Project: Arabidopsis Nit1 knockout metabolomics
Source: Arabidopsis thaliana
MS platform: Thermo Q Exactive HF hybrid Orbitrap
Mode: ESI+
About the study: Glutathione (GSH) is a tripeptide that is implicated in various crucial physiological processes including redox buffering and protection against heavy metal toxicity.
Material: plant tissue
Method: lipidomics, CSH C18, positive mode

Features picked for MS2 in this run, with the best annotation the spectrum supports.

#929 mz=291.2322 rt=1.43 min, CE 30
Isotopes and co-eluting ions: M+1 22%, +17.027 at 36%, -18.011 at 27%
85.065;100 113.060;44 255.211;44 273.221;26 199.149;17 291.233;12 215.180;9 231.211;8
C19H31O2+; most likely C19H30O2 as [M+H]+. No structure assigned. (p = 0.74).
Fragment ions: m/z 291.233 precursor; m/z 273.221 C19H29O+; m/z 255.211 C19H27+; m/z 231.211 C17H27+; m/z 215.180 C16H23+; m/z 113.060 C6H9O2+; m/z 85.065 C5H9O+

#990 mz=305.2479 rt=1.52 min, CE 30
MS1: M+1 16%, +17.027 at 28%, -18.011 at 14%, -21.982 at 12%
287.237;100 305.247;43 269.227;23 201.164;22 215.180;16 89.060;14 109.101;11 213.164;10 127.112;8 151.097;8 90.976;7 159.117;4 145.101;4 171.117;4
C20H33O2+; most likely C20H32O2 as [M+H]+. No structure assigned. (p = 0.85).
Possible structures for C20H32O2 [M+H]+ (probability): C=C1CCC(C(C)CCC(=O)C(C)C)C(O)C2C(C)=CCC12 (0.08); C=C1CCC(=O)C(C)CCC2C1CC2(C)CCC(=O)C(C)C (0.04); not listed (0.88)
Fragment ions: m/z 305.247 precursor; m/z 287.237 C20H31O+; m/z 269.227 C20H29+; m/z 215.180 C16H23+; m/z 201.164 C15H21+; m/z 159.117 C12H15+; m/z 127.112 C8H15O+; m/z 109.101 C8H13+

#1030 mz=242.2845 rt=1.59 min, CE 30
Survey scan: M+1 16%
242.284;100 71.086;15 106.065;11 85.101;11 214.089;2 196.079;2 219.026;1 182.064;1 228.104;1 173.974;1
Composition C16H36N+; not identified further. Likely class: Organonitrogen compounds. (p = 1.00).
Fragment ions: m/z 242.284 precursor; m/z 85.101 C6H13+; m/z 71.086 C5H11+

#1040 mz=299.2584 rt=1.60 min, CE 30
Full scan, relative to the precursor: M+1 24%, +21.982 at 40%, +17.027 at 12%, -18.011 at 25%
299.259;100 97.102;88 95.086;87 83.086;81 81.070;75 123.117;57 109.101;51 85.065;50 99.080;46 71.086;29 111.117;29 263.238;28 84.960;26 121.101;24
Composition C18H35O3+; not identified further. (p = 1.00).
Fragment ions: m/z 299.259 precursor; m/z 263.238 C18H31O+; m/z 123.117 C9H15+; m/z 121.101 C9H13+; m/z 111.117 C8H15+; m/z 109.101 C8H13+; m/z 99.080 C6H11O+; m/z 97.102 C7H13+; m/z 95.086 C7H11+; m/z 85.065 C5H9O+; m/z 83.086 C6H11+; m/z 81.070 C6H9+; m/z 71.086 C5H11+

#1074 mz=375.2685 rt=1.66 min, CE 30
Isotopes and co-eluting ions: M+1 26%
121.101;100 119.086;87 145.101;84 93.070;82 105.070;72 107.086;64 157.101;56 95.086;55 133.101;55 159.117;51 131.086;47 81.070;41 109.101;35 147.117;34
Best ion formula, uncertain: C27H35O+. (p = 0.74).
Fragment ions: m/z 159.117 C12H15+; m/z 157.101 C12H13+; m/z 147.117 C11H15+; m/z 145.101 C11H13+; m/z 133.101 C10H13+; m/z 131.086 C10H11+; m/z 121.101 C9H13+; m/z 119.086 C9H11+; m/z 109.101 C8H13+; m/z 107.086 C8H11+; m/z 105.070 C8H9+; m/z 95.086 C7H11+; m/z 93.070 C7H9+; m/z 81.070 C6H9+

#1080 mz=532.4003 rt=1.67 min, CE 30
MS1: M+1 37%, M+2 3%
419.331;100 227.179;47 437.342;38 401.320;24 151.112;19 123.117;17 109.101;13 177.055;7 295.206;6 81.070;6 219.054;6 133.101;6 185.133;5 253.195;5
Composition C32H54NO5+; not identified further. (p = 0.99).
Fragment ions: m/z 437.342 C30H45O2+; m/z 419.331 C30H43O+; m/z 253.195 C19H25+; m/z 227.179 C17H23+; m/z 185.133 C14H17+; m/z 177.055 C10H9O3+; m/z 151.112 C10H15O+; m/z 133.101 C10H13+; m/z 123.117 C9H15+; m/z 109.101 C8H13+; m/z 81.070 C6H9+

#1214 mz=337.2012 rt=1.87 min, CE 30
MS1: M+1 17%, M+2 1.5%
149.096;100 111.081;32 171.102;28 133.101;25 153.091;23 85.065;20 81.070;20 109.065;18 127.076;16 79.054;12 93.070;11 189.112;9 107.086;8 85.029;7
Composition C19H29O5+; not identified further. (p = 0.99).
Fragment ions: m/z 189.112 C9H17O4+; m/z 171.102 C9H15O3+; m/z 153.091 C9H13O2+; m/z 149.096 C10H13O+; m/z 133.101 C10H13+; m/z 127.076 C7H11O2+; m/z 111.081 C7H11O+; m/z 109.065 C7H9O+; m/z 107.086 C8H11+; m/z 93.070 C7H9+; m/z 85.065 C5H9O+; m/z 85.029 C4H5O2+; m/z 81.070 C6H9+; m/z 79.054 C6H7+

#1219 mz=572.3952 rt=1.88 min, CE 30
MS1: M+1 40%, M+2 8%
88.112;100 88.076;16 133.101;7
Formula only (level 4): ion C34H54NO6+; adduct uncertain.
Fragment ions: m/z 133.101 C10H13+
